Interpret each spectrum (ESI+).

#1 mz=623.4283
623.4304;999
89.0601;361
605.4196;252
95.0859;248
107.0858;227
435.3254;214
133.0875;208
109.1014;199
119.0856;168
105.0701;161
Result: Composition C39H59O6+; not identified further. (p = 0.97). Observed at 5.5 min.
Peak formulas, by exact mass: 95.0859 C7H11+; 105.0701 C8H9+; 107.0858 C8H11+; 109.1014 C8H13+; 119.0856 C9H11+; 435.3254 C30H43O2+ (loss of C9H16O4); 605.4196 C39H57O5+ (loss of H2O); 623.4304 C39H59O6+ precursor

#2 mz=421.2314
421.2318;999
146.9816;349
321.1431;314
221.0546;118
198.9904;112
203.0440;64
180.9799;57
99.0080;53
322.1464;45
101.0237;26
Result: Tentative: Tri(butoxyethyl)phosphate (C18H39O7P, [M+Na]+), CCCCOCCOP(=O)(OCCOCCCC)OCCOCCCC, or a close isomer. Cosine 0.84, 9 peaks. Observed at 5.3 min.
Peak formulas, by exact mass: 146.9816 C2H5NaO4P+; 203.0440 C6H13NaO4P+; 221.0546 C6H15NaO5P+; 321.1431 C12H27NaO6P+ (loss of C6H12O); 421.2318 C18H39NaO7P+ precursor

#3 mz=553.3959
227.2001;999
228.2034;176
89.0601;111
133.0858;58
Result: Composition C28H57O10+; not identified further. (p = 0.99). Observed at 5.4 min.
Peak formulas, by exact mass: 89.0601 C4H9O2+; 227.2001 C14H27O2+

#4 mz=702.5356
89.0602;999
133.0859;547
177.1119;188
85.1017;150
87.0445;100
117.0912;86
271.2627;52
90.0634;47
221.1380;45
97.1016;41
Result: Likely formula C35H72O12 ([M+NH4]+, ion C35H76NO12+). (p = 0.92). Observed at 5.6 min.
Structure candidates for C35H72O12 [M+NH4]+, most likely first: CCCCCCCCCCCCCOCCOCCOCCOCCOCCOCCOCCOCCOCCOCCOCCO (30%); CC(C)CCCCCCCCCCOCCOCCOCCOCCOCCOCCOCCOCCOCCOCCOCCO (8%); none of these (62%)
Peak formulas, by exact mass: 85.1017 C6H13+; 87.0445 C4H7O2+; 89.0602 C4H9O2+; 97.1016 C7H13+; 117.0912 C6H13O2+; 177.1119 C8H17O4+; 221.1380 C10H21O5+; 271.2627 C17H35O2+

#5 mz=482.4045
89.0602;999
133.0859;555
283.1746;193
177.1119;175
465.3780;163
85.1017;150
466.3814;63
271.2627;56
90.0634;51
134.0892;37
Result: Likely formula C25H52O7 ([M+NH4]+, ion C25H56NO7+). Likely class: Organooxygen compounds. (p = 1.00). Observed at 5.7 min.
Structure candidates for C25H52O7 [M+NH4]+, most likely first: CCCCCCCCCCCCCOCCOCCOCCOCCOCCOCCO (30%); CC(C)CCCCCCCCCCOCCOCCOCCOCCOCCOCCO (12%); none of these (58%)
Peak formulas, by exact mass: 85.1017 C6H13+; 283.1746 C12H27O7+ (loss of C13H29N); 465.3780 C25H53O7+ (loss of NH3)

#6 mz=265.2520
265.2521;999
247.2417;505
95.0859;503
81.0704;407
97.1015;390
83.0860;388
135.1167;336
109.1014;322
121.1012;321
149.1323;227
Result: Composition C18H33O+; not identified further. Likely class: Fatty Acyls. (p = 1.00). Observed at 5.5 min.
Peak formulas, by exact mass: 81.0704 C6H9+ (loss of C12H24O); 83.0860 C6H11+ (loss of C12H22O); 95.0859 C7H11+ (loss of C11H22O); 97.1015 C7H13+ (loss of C11H20O); 109.1014 C8H13+ (loss of C10H20O); 121.1012 C9H13+ (loss of C9H20O); 135.1167 C10H15+ (loss of C8H18O); 149.1323 C11H17+ (loss of C7H16O); 247.2417 C18H31+ (loss of H2O); 265.2521 C18H33O+ precursor

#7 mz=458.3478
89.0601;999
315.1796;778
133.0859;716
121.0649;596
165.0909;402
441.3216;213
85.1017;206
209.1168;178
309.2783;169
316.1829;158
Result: Composition C25H48NO6+; not identified further. (p = 1.00). Observed at 5.5 min.
Peak formulas, by exact mass: 85.1017 C6H13+; 121.0649 C8H9O+; 165.0909 C10H13O2+; 209.1168 C12H17O3+; 309.2783 C20H37O2+ (loss of C5H11NO4); 315.1796 C16H27O6+ (loss of C9H21N); 441.3216 C25H45O6+ (loss of NH3)

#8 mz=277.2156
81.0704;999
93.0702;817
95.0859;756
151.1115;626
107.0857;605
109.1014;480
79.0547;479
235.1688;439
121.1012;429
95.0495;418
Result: Level 3: C18H28O2 | [M+H]+ | FA 18:4 or isomer. The chain is known only by its carbons and double bonds. Observed at 5.3 min.
Peak formulas, by exact mass: 79.0547 C6H7+ (loss of C12H22O2); 81.0704 C6H9+ (loss of C12H20O2); 93.0702 C7H9+ (loss of C11H20O2); 95.0495 C6H7O+ (loss of C12H22O); 95.0859 C7H11+ (loss of C11H18O2); 107.0857 C8H11+ (loss of C10H18O2); 109.1014 C8H13+ (loss of C10H16O2); 121.1012 C9H13+ (loss of C9H16O2); 151.1115 C10H15O+ (loss of C8H14O)

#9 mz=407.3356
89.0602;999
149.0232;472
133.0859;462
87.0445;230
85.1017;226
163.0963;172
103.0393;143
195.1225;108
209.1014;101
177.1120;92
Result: Likely formula C22H46O6 ([M+H]+, ion C22H47O6+). (p = 0.96). Observed at 5.6 min.
Structure candidates for C22H46O6 [M+H]+, most likely first: Laureth-5, CCCCCCCCCCCCOCCOCCOCCOCCOCCO (10%); none of these (90%)
Peak formulas, by exact mass: 85.1017 C6H13+; 87.0445 C4H7O2+; 103.0393 C4H7O3+; 163.0963 C7H15O4+; 195.1225 C8H19O5+; 209.1014 C8H17O6+ (loss of C14H30)

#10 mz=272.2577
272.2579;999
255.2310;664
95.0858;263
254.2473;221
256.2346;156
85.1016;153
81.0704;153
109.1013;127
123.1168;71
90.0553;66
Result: [M+H]+ of C16H33NO2. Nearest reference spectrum Myristoyl Ethanolamide, CCCCCCCCCCCCCC(=O)NCCO; the fit is partial, so an isomer is as likely. Chain isomers are possible. Observed at 5.3 min.
Peak formulas, by exact mass: 81.0704 C6H9+ (loss of C10H25NO2); 85.1016 C6H13+ (loss of C10H21NO2); 95.0858 C7H11+ (loss of C9H23NO2); 109.1013 C8H13+ (loss of C8H21NO2); 123.1168 C9H15+ (loss of C7H19NO2); 254.2473 C16H32NO+ (loss of H2O); 255.2310 C16H31O2+ (loss of NH3); 272.2579 C16H34NO2+ precursor

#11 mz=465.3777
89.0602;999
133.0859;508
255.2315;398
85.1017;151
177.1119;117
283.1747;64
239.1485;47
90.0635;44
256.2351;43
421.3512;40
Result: Likely formula C25H52O7 ([M+H]+, ion C25H53O7+). (p = 0.97). Observed at 5.7 min.
Structure candidates for C25H52O7 [M+H]+, most likely first: CCCCCCCCCCCCCOCCOCCOCCOCCOCCOCCO (30%); CC(C)CCCCCCCCCCOCCOCCOCCOCCOCCOCCO (5%); none of these (65%)
Peak formulas, by exact mass: 85.1017 C6H13+; 239.1485 C10H23O6+; 255.2315 C16H31O2+; 283.1747 C12H27O7+ (loss of C13H26); 421.3512 C23H49O6+ (loss of C2H4O)

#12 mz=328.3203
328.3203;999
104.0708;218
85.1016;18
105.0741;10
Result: Composition C20H42NO2+; not identified further. (p = 0.99). Observed at 5.4 min.
Structure candidates for C20H41NO2 [M+H]+, most likely first: carboxymethyl-hexadecyl-dimethylazanium, CCCCCCCCCCCCCCCC[N+](C)(C)CC(=O)[O-] (43%); none of these (57%)
Peak formulas, by exact mass: 85.1016 C6H13+; 104.0708 C4H10NO2+; 328.3203 C20H42NO2+ precursor

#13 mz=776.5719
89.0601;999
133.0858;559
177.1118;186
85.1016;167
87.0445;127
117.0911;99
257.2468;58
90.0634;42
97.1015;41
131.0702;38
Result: Likely formula C38H78O14 ([M+NH4]+, ion C38H82NO14+). (p = 0.91). Observed at 5.5 min.
Structure candidates for C38H78O14 [M+NH4]+, most likely first: CCCCCCCCCCCCOCCOCCOCCOCCOCCOCCOCCOCCOCCOCCOCCOCCOCCO (30%); none of these (70%)
Peak formulas, by exact mass: 85.1016 C6H13+; 87.0445 C4H7O2+; 89.0601 C4H9O2+; 97.1015 C7H13+; 117.0911 C6H13O2+; 177.1118 C8H17O4+; 257.2468 C16H33O2+

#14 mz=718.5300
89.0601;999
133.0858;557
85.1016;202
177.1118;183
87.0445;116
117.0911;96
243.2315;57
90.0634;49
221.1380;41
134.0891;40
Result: Likely formula C35H72O13 ([M+NH4]+, ion C35H76NO13+). (p = 0.97). Observed at 5.3 min.
Structure candidates for C35H72O13 [M+NH4]+, most likely first: CCCCCCCCCCCOCCOCCOCCOCCOCCOCCOCCOCCOCCOCCOCCOCCO (48%); none of these (52%)
Peak formulas, by exact mass: 85.1016 C6H13+; 87.0445 C4H7O2+; 89.0601 C4H9O2+; 117.0911 C6H13O2+; 177.1118 C8H17O4+; 221.1380 C10H21O5+; 243.2315 C15H31O2+

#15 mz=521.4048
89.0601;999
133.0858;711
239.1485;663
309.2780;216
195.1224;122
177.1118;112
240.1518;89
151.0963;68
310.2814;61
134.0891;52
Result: Composition C28H57O8+; not identified further. Another ion of the same compound would help confirm this. (p = 0.94). Observed at 5.4 min.
Peak formulas, by exact mass: 151.0963 C6H15O4+; 195.1224 C8H19O5+; 239.1485 C10H23O6+

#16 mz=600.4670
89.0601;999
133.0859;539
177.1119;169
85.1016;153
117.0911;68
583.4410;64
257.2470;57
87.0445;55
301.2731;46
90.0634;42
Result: Likely formula C30H62O10 ([M+NH4]+, ion C30H66NO10+). Likely class: Organooxygen compounds. (p = 0.96). Observed at 5.5 min.
Structure candidates for C30H62O10 [M+NH4]+, most likely first: CCCCCCCCCCOCC(C)OCC(C)OCCOCCOCCOCCOCCOCCOCCO (51%); Polidocanol, CCCCCCCCCCCCOCCOCCOCCOCCOCCOCCOCCOCCOCCO (3%); none of these (46%)
Peak formulas, by exact mass: 85.1016 C6H13+; 87.0445 C4H7O2+; 89.0601 C4H9O2+; 117.0911 C6H13O2+; 177.1119 C8H17O4+; 257.2470 C16H33O2+; 301.2731 C18H37O3+; 583.4410 C30H63O10+ (loss of NH3)

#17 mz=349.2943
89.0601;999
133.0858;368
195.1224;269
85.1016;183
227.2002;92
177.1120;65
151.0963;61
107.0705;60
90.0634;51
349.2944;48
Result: Likely formula C19H40O5 ([M+H]+, ion C19H41O5+). (p = 0.99). Observed at 5.4 min.
Structure candidates for C19H40O5 [M+H]+, most likely first: 2-[2-[2-(2-undecoxyethoxy)ethoxy]ethoxy]ethanol, CCCCCCCCCCCOCCOCCOCCOCCO (43%); 2-[2-[2-[2-(3-methyldecoxy)ethoxy]ethoxy]ethoxy]ethanol, CCCCCCCC(C)CCOCCOCCOCCOCCO (6%); 2-[2-[2-[2-(2-methyldecoxy)ethoxy]ethoxy]ethoxy]ethanol, CCCCCCCCC(C)COCCOCCOCCOCCO (5%); 2-[2-[2-[2-(9-methyldecoxy)ethoxy]ethoxy]ethoxy]ethanol, CC(C)CCCCCCCCOCCOCCOCCOCCO (4%); 2-[2-[2-[2-(4-methyldecoxy)ethoxy]ethoxy]ethoxy]ethanol, CCCCCCC(C)CCCOCCOCCOCCOCCO (3%); none of these (39%)
Peak formulas, by exact mass: 85.1016 C6H13+; 107.0705 C4H11O3+; 151.0963 C6H15O4+ (loss of C13H26O); 195.1224 C8H19O5+ (loss of C11H22); 349.2944 C19H41O5+ precursor

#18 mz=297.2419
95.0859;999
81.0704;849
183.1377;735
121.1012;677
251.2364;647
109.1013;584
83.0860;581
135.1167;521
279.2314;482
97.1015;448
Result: Composition C18H33O3+; not identified further. (p = 1.00). Observed at 5.5 min.
Peak formulas, by exact mass: 81.0704 C6H9+; 83.0860 C6H11+; 95.0859 C7H11+; 97.1015 C7H13+; 109.1013 C8H13+ (loss of C10H20O3); 121.1012 C9H13+ (loss of C9H20O3); 135.1167 C10H15+ (loss of C8H18O3); 183.1377 C11H19O2+ (loss of C7H14O); 251.2364 C17H31O+ (loss of CH2O2); 279.2314 C18H31O2+ (loss of H2O)

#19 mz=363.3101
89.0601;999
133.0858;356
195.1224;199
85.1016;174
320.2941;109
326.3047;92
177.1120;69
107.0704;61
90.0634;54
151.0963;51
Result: Composition C20H43O5+; not identified further. Likely class: Organooxygen compounds. (p = 1.00). Observed at 5.3 min.
Peak formulas, by exact mass: 85.1016 C6H13+; 107.0704 C4H11O3+; 151.0963 C6H15O4+; 195.1224 C8H19O5+ (loss of C12H24)

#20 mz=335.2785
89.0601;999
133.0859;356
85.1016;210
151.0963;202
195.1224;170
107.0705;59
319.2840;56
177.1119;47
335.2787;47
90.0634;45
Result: Likely formula C18H38O5 ([M+H]+, ion C18H39O5+). (p = 0.98). Observed at 5.3 min.
Structure candidates for C18H38O5 [M+H]+, most likely first: 2-[2-[2-(2-decoxyethoxy)ethoxy]ethoxy]ethanol, CCCCCCCCCCOCCOCCOCCOCCO (44%); 2-[2-[2-[2-(8-methylnonoxy)ethoxy]ethoxy]ethoxy]ethanol, CC(C)CCCCCCCOCCOCCOCCOCCO (4%); 2-[2-[2-[2-(3-methylnonoxy)ethoxy]ethoxy]ethoxy]ethanol, CCCCCCC(C)CCOCCOCCOCCOCCO (3%); none of these (49%)
Peak formulas, by exact mass: 85.1016 C6H13+; 107.0705 C4H11O3+; 151.0963 C6H15O4+ (loss of C12H24O); 195.1224 C8H19O5+ (loss of C10H20); 335.2787 C18H39O5+ precursor

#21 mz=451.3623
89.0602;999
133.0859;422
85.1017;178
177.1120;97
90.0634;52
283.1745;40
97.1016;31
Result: Composition C24H51O7+; not identified further. (p = 1.00). Observed at 5.5 min.
Peak formulas, by exact mass: 85.1017 C6H13+; 283.1745 C12H27O7+ (loss of C12H24)

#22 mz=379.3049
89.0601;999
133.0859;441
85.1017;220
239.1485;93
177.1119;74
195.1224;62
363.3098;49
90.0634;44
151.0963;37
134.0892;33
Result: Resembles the [M+H]+ spectrum of Laureth-5 (CCCCCCCCCCCCOCCOCCOCCOCCOCCO, m/z 407.3367); the precursor differs by -C2H4. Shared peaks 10, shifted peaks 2. Likely C20H42O6, observed as [M+H]+. Suggests C2H4 fewer (chain two carbons shorter). The formula is firmer than the structure. Observed at 5.3 min.
Peak formulas, by exact mass: 85.1017 C6H13+; 89.0601 C4H9O2+; 151.0963 C6H15O4+; 177.1119 C8H17O4+; 195.1224 C8H19O5+ (loss of C12H24O); 239.1485 C10H23O6+ (loss of C10H20)

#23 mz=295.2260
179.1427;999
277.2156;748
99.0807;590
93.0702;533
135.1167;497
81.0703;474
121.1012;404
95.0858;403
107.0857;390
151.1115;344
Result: FA 18:3;O, C18H30O3, [M+H]+ (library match). Observed at 5.3 min.
Peak formulas, by exact mass: 81.0703 C6H9+; 93.0702 C7H9+; 95.0858 C7H11+; 99.0807 C6H11O+ (loss of C12H20O2); 107.0857 C8H11+ (loss of C10H20O3); 121.1012 C9H13+ (loss of C9H18O3); 135.1167 C10H15+ (loss of C8H16O3); 151.1115 C10H15O+ (loss of C8H16O2); 179.1427 C12H19O+ (loss of C6H12O2); 277.2156 C18H29O2+ (loss of H2O)

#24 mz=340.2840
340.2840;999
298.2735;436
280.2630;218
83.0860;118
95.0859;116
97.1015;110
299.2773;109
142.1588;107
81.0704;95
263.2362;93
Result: Composition C20H38NO3+; not identified further. (p = 1.00). Observed at 5.6 min.
Peak formulas, by exact mass: 81.0704 C6H9+; 83.0860 C6H11+; 95.0859 C7H11+; 97.1015 C7H13+; 142.1588 C9H20N+ (loss of C11H18O3); 263.2362 C18H31O+ (loss of C2H7NO2); 280.2630 C18H34NO+ (loss of C2H4O2); 298.2735 C18H36NO2+ (loss of C2H2O); 340.2840 C20H38NO3+ precursor

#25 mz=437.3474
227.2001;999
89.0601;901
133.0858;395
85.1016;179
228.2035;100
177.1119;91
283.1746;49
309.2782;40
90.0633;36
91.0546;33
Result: Likely formula C23H48O7 ([M+H]+, ion C23H49O7+). (p = 0.97). Observed at 5.4 min.
Structure candidates for C23H48O7 [M+H]+, most likely first: CCCCCCCCCCCOCCOCCOCCOCCOCCOCCO (47%); none of these (53%)
Peak formulas, by exact mass: 85.1016 C6H13+; 89.0601 C4H9O2+; 177.1119 C8H17O4+; 227.2001 C14H27O2+; 283.1746 C12H27O7+ (loss of C11H22); 309.2782 C20H37O2+ (loss of C3H12O5)

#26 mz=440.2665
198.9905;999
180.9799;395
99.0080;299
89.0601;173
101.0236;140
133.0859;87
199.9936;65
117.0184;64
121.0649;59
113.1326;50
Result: Likely formula C20H38O7S ([M+NH4]+, ion C20H42NO7S+). Likely class: Fatty Acyls. (p = 0.98). Observed at 5.4 min.
Structure candidates for C20H38O7S [M+NH4]+, most likely first: Docusate, CCCCC(CC)COC(=O)CC(C(=O)OCC(CC)CCCC)S(=O)(=O)O (7%); 4-(5,8-diethyldodecan-6-yloxy)-4-oxo-3-sulfobutanoic acid, CCCCC(CC)CC(OC(=O)C(CC(=O)O)S(=O)(=O)O)C(CC)CCCC (3%); CCCCCC(C)(C)OC(=O)CC(C(=O)OC(C)(C)CCCCC)S(=O)(=O)O (3%); none of these (87%)
Peak formulas, by exact mass: 89.0601 C4H9O2+; 99.0080 C4H3O3+; 101.0236 C4H5O3+; 113.1326 C8H17+; 117.0184 C4H5O4+; 121.0649 C8H9O+; 180.9799 C4H5O6S+; 198.9905 C4H7O7S+

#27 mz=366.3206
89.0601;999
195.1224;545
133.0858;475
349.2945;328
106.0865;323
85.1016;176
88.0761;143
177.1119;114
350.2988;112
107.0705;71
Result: Composition C19H44NO5+; not identified further. Likely class: Organooxygen compounds. (p = 1.00). Observed at 5.4 min.
Peak formulas, by exact mass: 85.1016 C6H13+; 107.0705 C4H11O3+; 195.1224 C8H19O5+ (loss of C11H25N); 349.2945 C19H41O5+ (loss of NH3)

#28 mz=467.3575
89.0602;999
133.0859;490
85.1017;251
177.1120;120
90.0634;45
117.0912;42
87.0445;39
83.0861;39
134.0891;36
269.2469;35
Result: Likely formula C24H50O8 ([M+H]+, ion C24H51O8+). (p = 0.99). Observed at 5.2 min.
Structure candidates for C24H50O8 [M+H]+, most likely first: CCCCCCCCCCOCCOCCOCCOCCOCCOCCOCCO (47%); none of these (53%)
Peak formulas, by exact mass: 85.1017 C6H13+; 89.0602 C4H9O2+; 117.0912 C6H13O2+; 177.1120 C8H17O4+

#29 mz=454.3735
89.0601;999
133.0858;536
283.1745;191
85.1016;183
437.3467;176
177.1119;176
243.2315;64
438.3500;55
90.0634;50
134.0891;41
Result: Likely formula C23H48O7 ([M+NH4]+, ion C23H52NO7+). (p = 0.94). Observed at 5.4 min.
Structure candidates for C23H48O7 [M+NH4]+, most likely first: CCCCCCCCCCCOCCOCCOCCOCCOCCOCCO (13%); CCCCCCCCCC(C)OCCOCCOCCOCCOCCOCCO (in silico) (11%); CCCCCCC(CCCC)OCCOCCOCCOCCOCCOCCO (3%); CCCCCCCCC(CC)OCCOCCOCCOCCOCCOCCO (in silico) (3%); none of these (70%)
Peak formulas, by exact mass: 85.1016 C6H13+; 89.0601 C4H9O2+; 177.1119 C8H17O4+; 243.2315 C15H31O2+; 283.1745 C12H27O7+ (loss of C11H25N); 437.3467 C23H49O7+ (loss of NH3)

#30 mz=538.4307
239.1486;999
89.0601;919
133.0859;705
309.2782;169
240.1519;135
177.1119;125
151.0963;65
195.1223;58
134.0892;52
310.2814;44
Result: Likely formula C28H56O8 ([M+NH4]+, ion C28H60NO8+). (p = 0.98). Observed at 5.5 min.
Peak formulas, by exact mass: 151.0963 C6H15O4+; 195.1223 C8H19O5+; 239.1486 C10H23O6+

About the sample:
Source given for the study: environmental samples
Instrument: Q Exactive
Extract: 50% ethanol swab
Setting: roommates apartment
Material: surface swab
Data set: MS Human Habitat Group 4
MassIVE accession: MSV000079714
